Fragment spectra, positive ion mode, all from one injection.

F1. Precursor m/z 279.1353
70.0655:30[C4H8N+] 79.0214:5 86.0966:31[C5H12N+] 116.0707:100[C5H10NO2+] 119.0492:6[C8H7O+] 120.0810:17[C8H10N+] 132.0657:8 136.0758:98[C8H10NO+] 166.0534:18 201.0872:6 215.1391:6 279.1349:31[C14H19N2O4+ (precursor)]
Interpretation: Level 3: C14H18N2O4 | [M+H]+ | tyrosyl-proline or isomer | NC(Cc1ccc(O)cc1)C(=O)N1CCCC1C(=O)O. Belongs to Organic acids and derivatives / Carboxylic acids and derivatives. Elutes at 43 s.

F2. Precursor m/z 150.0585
56.0501:80[C3H6N+ (loss of C2H6O2S)] 61.0112:26[C2H5S+ (loss of C3H7NO2)] 74.0239:4[C2H4NO2+ (loss of C3H8S)] 74.0604:7[C3H8NO+ (loss of C2H4OS)] 87.0265:10[C4H7S+ (loss of CH5NO2)] 102.0551:28[C4H8NO2+ (loss of CH4S)] 104.0530:100[C4H10NS+ (loss of CH2O2)] 133.0319:74[C5H9O2S+ (loss of NH3)] 150.0582:14[C5H12NO2S+ (precursor)]
Interpretation: Putatively Methionine (C5H11NO2S, [M+H]+): OC(=O)C(N)CCSC. Belongs to Organic acids and derivatives / Carboxylic acids and derivatives. Elutes at 50 s.

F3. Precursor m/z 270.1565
70.0655:5[C4H8N+] 183.1133:3[C9H15N2O2+ (loss of C2H5N3O)] 193.0973:5[C10H13N2O2+ (loss of CH7N3O)] 210.1238:10[C10H16N3O2+ (loss of CH4N2O)] 211.1079:72[C10H15N2O3+ (loss of CH5N3)] 252.1456:6[C11H18N5O2+ (loss of H2O)] 253.1300:4[C11H17N4O3+ (loss of NH3)] 270.1563:100[C11H20N5O3+ (precursor)]
Interpretation: Likely formula C11H19N5O3 ([M+H]+, ion C11H20N5O3+). Likely class: Carboxylic acids and derivatives. Elutes at 51 s.

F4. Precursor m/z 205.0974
118.0651:6[C8H8N+ (loss of C3H5NO2)] 128.9509:12 144.0810:9[C10H10N+ (loss of CH3NO2)] 146.0602:60[C9H8NO+ (loss of C2H5NO)] 159.0919:8[C10H11N2+ (loss of CH2O2)] 163.9404:5 188.0708:100[C11H10NO2+ (loss of NH3)]
Interpretation: Putatively Tryptophan (C11H12N2O2, [M+H]+): c1cccc2c(CC(N)C(=O)O)c[nH]c12 The spectrum does not separate it from O=C(O)CNCc1c[nH]c2ccccc12. (Organoheterocyclic compounds > Indoles and derivatives). Elutes at 55 s.

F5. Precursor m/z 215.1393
70.0656:20[C4H8N+ pyrrolinium (proline/pyrrolidine immonium)] 72.0812:48[C4H10N+ valine immonium] 86.0967:4[C5H12N+] 116.0708:100[C5H10NO2+ from *N1CCCC1C(=O)O] 215.1396:15[C10H19N2O3+ (precursor)]
Interpretation: Neutral formula C10H18N2O3 ([M+H]+); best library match Valylproline, SMILES C(=O)(O)C1CCCN1C(=O)C(N)C(C)C. (Organic acids and derivatives / Carboxylic acids and derivatives). Elutes at 57 s.

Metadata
Species: Roseburia hominis
Mass spectrometer: Q Exactive
Run details: setting: anaerobic culture; medium: diluted BHI (5x) with added chemical compounds; time: 120 h; method: C18 reverse phase, positive mode, Q Exactive; extract: methanol-water (4:1)
Study: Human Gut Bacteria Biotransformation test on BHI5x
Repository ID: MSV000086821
